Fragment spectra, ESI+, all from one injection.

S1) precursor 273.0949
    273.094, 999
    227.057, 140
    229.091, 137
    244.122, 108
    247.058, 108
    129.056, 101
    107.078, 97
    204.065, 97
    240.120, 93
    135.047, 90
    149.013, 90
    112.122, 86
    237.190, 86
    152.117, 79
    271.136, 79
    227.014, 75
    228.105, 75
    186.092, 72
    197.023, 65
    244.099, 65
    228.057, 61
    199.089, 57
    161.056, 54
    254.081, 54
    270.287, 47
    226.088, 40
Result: Unassigned. Retention time: 4.1 min.

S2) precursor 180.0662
    152.071, 999 [C8H10NO2+ (CO lost)]
    180.066, 952 [C9H10NO3+ precursor]
    108.045, 407 [C6H6NO+ (C3H4O2 lost)]
    134.061, 220 [C8H8NO+ (CH2O2 lost)]
    157.040, 78
    105.034, 56 [C7H5O+ (C2H5NO2 lost)]
    106.065, 45 [C7H8N+ (C2H2O3 lost)]
    153.074, 41
    126.040, 31
    148.034, 27
    80.050, 18
    79.056, 14
    123.068, 12
Result: Composition C9H10NO3+; not identified further. Retention time: 2.8 min.

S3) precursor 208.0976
    120.081, 999 [C8H10N+ phenylalanine immonium]
    166.087, 903 [C9H12NO2+ (C2H2O lost)]
    162.092, 593 [C10H12NO+ (CH2O2 lost)]
    208.097, 418 [C11H14NO3+ precursor]
    190.087, 125 [C11H12NO2+ (H2O lost)]
    167.091, 116
    121.084, 110
    163.097, 67
    149.060, 47 [C9H9O2+ (C2H5NO lost)]
    120.151, 25
    182.084, 25
    165.103, 22
    131.045, 19
    163.074, 18
    167.048, 17
    177.069, 17
    184.075, 16
    119.035, 15
    156.963, 15
    150.060, 14
    191.094, 14
    191.114, 12
    119.072, 11
    120.137, 11
    125.035, 11
    93.057, 10
    103.057, 10
    107.053, 10
Result: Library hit: N-acetylphenylalanine; C11H13NO3; [M+H]+; c1ccccc1CC(NC(C)=O)C(=O)O. Belongs to Carboxylic acids and derivatives. Retention time: 3.9 min.

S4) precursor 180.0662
    152.071, 999 [C8H10NO2+ (CO lost)]
    180.066, 816 [C9H10NO3+ precursor]
    108.044, 389 [C6H6NO+ (C3H4O2 lost)]
    134.060, 207 [C8H8NO+ (CH2O2 lost)]
    105.034, 87 [C7H5O+ (C2H5NO2 lost)]
    148.033, 53
    157.042, 48
    106.064, 47 [C7H8N+ (C2H2O3 lost)]
    153.074, 44
    135.044, 27
    135.066, 25
    79.055, 24
    126.038, 21
    123.068, 20
    109.047, 17
    142.027, 17
    124.039, 16
    110.063, 14
    151.996, 14
    157.904, 14
    156.034, 13
    164.111, 12
    156.001, 12
    157.980, 11
    165.053, 11
    107.876, 11
Result: Composition C9H10NO3+; not identified further. Retention time: 2.8 min.

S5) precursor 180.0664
    152.071, 999 [C8H10NO2+ (CO lost)]
    180.066, 880 [C9H10NO3+ precursor]
    108.045, 425 [C6H6NO+ (C3H4O2 lost)]
    134.061, 268 [C8H8NO+ (CH2O2 lost)]
    106.064, 56 [C7H8N+ (C2H2O3 lost)]
    153.076, 55
    105.034, 54 [C7H5O+ (C2H5NO2 lost)]
    157.038, 52
    135.037, 23
    120.082, 23
    166.046, 22
    80.048, 22
    109.048, 16
    82.066, 15
    157.017, 13
    163.949, 13
    150.053, 13
    122.059, 12
    139.030, 12
    136.075, 11
    169.046, 11
    128.038, 10
    147.032, 10
Result: Composition C9H10NO3+; not identified further. Retention time: 2.8 min.
Structure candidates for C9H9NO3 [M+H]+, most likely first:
- CC1C(=O)OCc2ccc(C=O)n21: 10%
- none of these: 90%

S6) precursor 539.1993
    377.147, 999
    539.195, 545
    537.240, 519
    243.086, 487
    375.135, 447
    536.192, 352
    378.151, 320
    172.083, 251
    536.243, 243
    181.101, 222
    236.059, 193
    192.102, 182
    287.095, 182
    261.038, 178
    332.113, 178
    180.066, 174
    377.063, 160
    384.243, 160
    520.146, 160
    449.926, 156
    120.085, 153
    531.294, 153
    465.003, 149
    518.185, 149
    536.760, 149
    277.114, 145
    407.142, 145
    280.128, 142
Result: Unassigned. Retention time: 3.6 min.

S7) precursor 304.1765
    304.174, 999 [C14H26NO6+ precursor]
    227.093, 138 [C11H15O5+ (C3H11NO lost)]
    125.061, 94 [C7H9O2+]
    85.028, 88 [C4H5O2+]
    143.070, 71 [C7H11O3+]
    284.116, 70
    144.101, 66 [C7H14NO2+]
    257.023, 56
    220.062, 52
    216.037, 50
    257.085, 50
    136.064, 46
    203.013, 46
    116.080, 44
    131.014, 43
    103.038, 41 [C4H7O3+]
    227.035, 38
    238.049, 37
    245.111, 37
    213.123, 36
    239.055, 36
    181.083, 34
    134.056, 33
    258.091, 33
    260.050, 33
    273.049, 32
    285.121, 32
    131.071, 30 [C6H11O3+]
Result: Level 3: CAR 7:1;O2 | C14H25NO6 | [M+H]+. Retention time: 2.8 min.

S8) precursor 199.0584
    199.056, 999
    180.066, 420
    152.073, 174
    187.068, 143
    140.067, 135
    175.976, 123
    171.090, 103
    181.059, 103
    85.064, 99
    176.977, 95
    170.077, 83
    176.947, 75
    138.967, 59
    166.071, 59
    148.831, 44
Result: Not annotated. Retention time: 3.0 min.

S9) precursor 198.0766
    180.067, 999 [C9H10NO3+ (H2O lost)]
    152.070, 527 [C8H10NO2+ (CH2O2 lost)]
    108.044, 203 [C6H6NO+ (C3H6O3 lost)]
    134.059, 139 [C8H8NO+ (CH2O2 + H2O lost)]
    181.066, 92
    106.064, 39
    153.078, 25
    135.066, 20
    126.059, 20
    128.021, 20
    198.075, 19 [C9H12NO4+ precursor]
    80.047, 17
    124.074, 17
    149.870, 17
    135.931, 15
    109.048, 13
    162.057, 13
    181.016, 12
    136.073, 11
Result: Composition C9H12NO4+; not identified further. This ion alone may not settle the call. Retention time: 2.8 min.

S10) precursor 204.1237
    158.118, 999 [C8H16NO2+ (CH2O2 lost)]
    204.123, 843 [C9H18NO4+ precursor]
    86.096, 226 [C5H12N+]
    132.101, 195
    186.113, 170 [C9H16NO3+ (H2O lost)]
    159.122, 57
    187.115, 30
    158.081, 28
    200.067, 23
    102.053, 18
    87.095, 16
    144.034, 14
Result: Composition C9H18NO4+; not identified further. Class: Carboxylic acids and derivatives. Retention time: 3.9 min.

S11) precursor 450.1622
    271.081, 999 [C12H15O7+]
    253.072, 133 [C12H13O6+]
    225.076, 125 [C11H13O5+]
    243.089, 123 [C14H13NO3+•]
    290.055, 72
    272.086, 70
    207.066, 69 [C11H11O4+]
    235.060, 69 [C12H11O5+]
    165.056, 65 [C9H9O3+]
    450.156, 62 [C18H28NO12+ precursor]
    153.052, 55
    371.081, 55
    293.064, 54
    193.050, 50 [C10H9O4+]
    127.044, 47
    179.065, 47
    273.089, 38
    183.066, 38
    254.078, 35
    244.095, 34
    151.037, 32
    137.062, 28
    309.024, 26
    213.078, 26
    212.070, 24
    295.018, 24
    149.059, 24
    236.064, 24
Result: Ion C18H28NO12+, likely [M+NH4]+ of C18H24O12; structure open. Retention time: 2.6 min.

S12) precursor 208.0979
    120.081, 999 [C8H10N+ phenylalanine immonium]
    166.087, 689 [C9H12NO2+ (C2H2O lost)]
    162.092, 510 [C10H12NO+ (CH2O2 lost)]
    164.102, 87
    167.087, 81
    190.082, 81
    165.101, 78
    149.060, 67 [C9H9O2+ (C2H5NO lost)]
    162.007, 58
    163.102, 57
    111.075, 50
    166.119, 49
    179.002, 49
    84.953, 37
    121.085, 37
    143.998, 37
    161.062, 37
    166.060, 37
    193.010, 37
    115.036, 35
    122.061, 29
    192.099, 29
    169.053, 26
Result: C11H13NO3, seen as [M+H]+. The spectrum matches N-acetylphenylalanine, CC(=O)NC(Cc1ccccc1)C(=O)O (MSI level 2). Compound class: Organic acids and derivatives / Carboxylic acids and derivatives. Retention time: 3.9 min.

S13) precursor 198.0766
    180.066, 999 [C9H10NO3+ (H2O lost)]
    152.071, 443 [C8H10NO2+ (CH2O2 lost)]
    134.062, 221
    108.043, 148
    181.068, 64
    153.078, 43
    106.064, 33
    122.061, 24
    155.049, 23
    182.073, 20
    162.061, 18
    109.048, 16
    77.038, 15
    182.012, 15
    76.985, 13
    182.154, 13
    107.070, 12
    170.101, 12
Result: Composition C9H12NO4+; not identified further. This ion alone may not settle the call. Retention time: 2.8 min.

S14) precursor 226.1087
    208.098, 999 [C11H14NO3+ (H2O lost)]
    134.060, 512 [C8H8NO+ (C3H8O3 lost)]
    152.070, 293 [C8H10NO2+ (C3H6O2 lost)]
    180.101, 198
    180.069, 187
    108.045, 142 [C6H6NO+]
    209.107, 110
    159.069, 93
    171.024, 75
    181.050, 73 [C9H9O4+ (C2H7N lost)]
    209.142, 69
    135.065, 65
    168.115, 65
    188.088, 65
    196.051, 58
    79.054, 52 [C6H7+]
    150.052, 52
    166.084, 52
    149.029, 50
    112.076, 43 [C6H10NO+]
    198.109, 43
    154.037, 39
    196.091, 39
    151.092, 37
    200.070, 34
    185.987, 32
    84.896, 28
    181.097, 26
Result: Ion C11H16NO4+, likely [M+H]+ of C11H15NO4; structure open. Retention time: 4.2 min.
Structure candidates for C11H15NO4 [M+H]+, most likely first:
- CCOC(=O)C(C)n1c(C=O)ccc1CO (in silico): 15%
- none of these: 85%

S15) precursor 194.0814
    166.087, 999 [C9H12NO2+ (CO lost)]
    194.081, 570 [C10H12NO3+ precursor]
    137.082, 170
    87.044, 145 [C4H7O2+]
    140.074, 142
    132.084, 120
    165.097, 117
    108.044, 103 [C6H6NO+ (C4H6O2 lost)]
    152.071, 99 [C8H10NO2+ (C2H2O lost)]
    122.063, 96
    124.032, 96
    134.057, 96
    182.959, 92
    136.079, 74
    177.103, 67
    90.059, 50
    168.072, 50
    135.044, 46 [C8H7O2+ (C2H5NO lost)]
    138.056, 42 [C7H8NO2+ (C3H4O lost)]
Result: Composition C10H12NO3+; not identified further. Retention time: 3.5 min.

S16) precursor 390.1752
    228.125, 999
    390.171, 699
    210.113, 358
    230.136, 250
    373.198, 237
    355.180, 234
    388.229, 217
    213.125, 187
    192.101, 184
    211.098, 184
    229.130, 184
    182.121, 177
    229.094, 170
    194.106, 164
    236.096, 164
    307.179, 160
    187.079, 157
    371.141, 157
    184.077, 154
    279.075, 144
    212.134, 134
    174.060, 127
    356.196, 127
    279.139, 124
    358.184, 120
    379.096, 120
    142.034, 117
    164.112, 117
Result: Unknown. Retention time: 3.3 min.

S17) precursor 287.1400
    287.141, 999 [C16H19N2O3+ precursor]
    269.128, 681 [C16H17N2O2+ (H2O lost)]
    208.099, 258 [C14H12N2+•]
    195.093, 190 [C13H11N2+ (C3H8O3 lost)]
    206.080, 182
    193.075, 173
    251.116, 166
    209.110, 154
    181.076, 135 [C12H9N2+]
    207.090, 125 [C11H13NO3+•]
    192.066, 114 [C10H10NO3+ (C6H9N lost)]
    237.068, 110
    270.132, 104
    238.068, 86
    182.085, 78 [C12H10N2+•]
    244.153, 78
    168.072, 70
    169.061, 59 [C7H9N2O3+]
    220.103, 58
    240.084, 53
    252.131, 53
    270.091, 53
    277.009, 51
    117.067, 50 [C4H9N2O2+]
    167.065, 50
    151.053, 48
    241.100, 48
    260.110, 48
Result: Ion C16H19N2O3+, likely [M+H]+ of C16H18N2O3; structure open. Retention time: 3.6 min.
Structure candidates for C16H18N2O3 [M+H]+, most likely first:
- Pilosine, Cn1cncc1CC1COC(=O)C1C(O)c1ccccc1: 17%
- CC(O)C(O)CC(O)c1nccc2c1[nH]c1ccccc12: 8%
- none of these: 75%

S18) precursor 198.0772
    180.066, 999 [C9H10NO3+ (H2O lost)]
    152.071, 429 [C8H10NO2+ (CH2O2 lost)]
    134.060, 139 [C8H8NO+ (CH2O2 + H2O lost)]
    108.044, 119 [C6H6NO+ (C3H6O3 lost)]
    198.078, 78 [C9H12NO4+ precursor]
    181.067, 41
    153.074, 37
    141.024, 25
    182.077, 21
    128.097, 20
    140.074, 19
    109.047, 19
    123.064, 17
    195.089, 17
    105.036, 17
    114.970, 16
    134.097, 16
    170.999, 13
    178.826, 11
Result: Ion C9H12NO4+, likely [M+H]+ of C9H11NO4; structure open. Retention time: 2.8 min.
Structure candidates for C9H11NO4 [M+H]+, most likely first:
- 2-[2-formyl-5-(hydroxymethyl)pyrrol-1-yl]propanoic acid, CC(C(=O)O)n1c(C=O)ccc1CO (in silico): 7%
- alapyridaine, CC(C(=O)[O-])[n+]1cc(O)ccc1CO: 4%
- none of these: 89%

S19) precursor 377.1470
    377.146, 999 [C17H21N4O6+ precursor]
    243.089, 307 [C12H11N4O2+]
    172.088, 61
    216.078, 46
    244.093, 39
    198.066, 32 [C11H8N3O+]
    359.139, 31
    200.085, 13
    341.130, 9
    99.045, 8 [C5H7O2+]
    375.128, 7
    75.044, 6
    159.092, 6
    201.084, 6
    360.136, 6
    243.033, 5
Result: Neutral formula C17H20N4O6 ([M+H]+); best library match Riboflavin, SMILES Cc1cc2nc3c(=O)[nH]c(=O)nc-3n(CC(O)C(O)C(O)CO)c2cc1C. (Pteridines and derivatives). Retention time: 3.7 min.

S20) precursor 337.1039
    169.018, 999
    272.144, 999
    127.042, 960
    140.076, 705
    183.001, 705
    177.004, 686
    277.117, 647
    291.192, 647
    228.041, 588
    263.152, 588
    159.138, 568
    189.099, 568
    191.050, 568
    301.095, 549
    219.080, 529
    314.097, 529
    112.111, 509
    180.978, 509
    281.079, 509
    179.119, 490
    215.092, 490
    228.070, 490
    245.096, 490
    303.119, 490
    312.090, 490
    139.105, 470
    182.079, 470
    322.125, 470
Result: Unassigned. Retention time: 4.0 min.

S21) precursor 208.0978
    120.081, 999 [C8H10N+ phenylalanine immonium]
    166.087, 983 [C9H12NO2+ (C2H2O lost)]
    162.092, 752 [C10H12NO+ (CH2O2 lost)]
    208.099, 471 [C11H14NO3+ precursor]
    190.088, 149
    121.085, 75
    167.092, 70
    163.097, 37
    149.061, 24 [C9H9O2+ (C2H5NO lost)]
    103.053, 20
    107.050, 20
    121.070, 15
    161.973, 14
    191.089, 14
    192.102, 13
    180.053, 12
    182.035, 12
    93.065, 11
    106.065, 10
    128.073, 10
Result: N-acetylphenylalanine, C11H13NO3, [M+H]+, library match (level 2). SMILES CC(=O)NC(Cc1ccccc1)C(=O)O. Compound class: Organic acids and derivatives > Carboxylic acids and derivatives. Retention time: 3.9 min.

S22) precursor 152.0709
    152.071, 999 [C8H10NO2+ precursor]
    108.044, 287 [C6H6NO+ (C2H4O lost)]
    134.060, 179 [C8H8NO+ (H2O lost)]
    122.057, 76
    107.046, 68
    135.036, 50
    96.081, 31 [C6H10N+ (C2O2 lost)]
    109.046, 29
    80.056, 27
    128.022, 27
Result: Ion C8H10NO2+, likely [M+H]+ of C8H9NO2; structure open. Retention time: 2.8 min.

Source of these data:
Species: Mus musculus
Instrument: Bruker impact HD (Q-TOF)
Study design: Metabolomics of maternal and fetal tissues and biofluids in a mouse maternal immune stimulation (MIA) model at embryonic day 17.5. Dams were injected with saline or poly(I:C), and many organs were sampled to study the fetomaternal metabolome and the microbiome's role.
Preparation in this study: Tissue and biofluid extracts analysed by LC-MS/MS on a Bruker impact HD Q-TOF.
Run details: treatment: saline (vehicle control); material: maternal liver; time: embryonic day 17.5
Study: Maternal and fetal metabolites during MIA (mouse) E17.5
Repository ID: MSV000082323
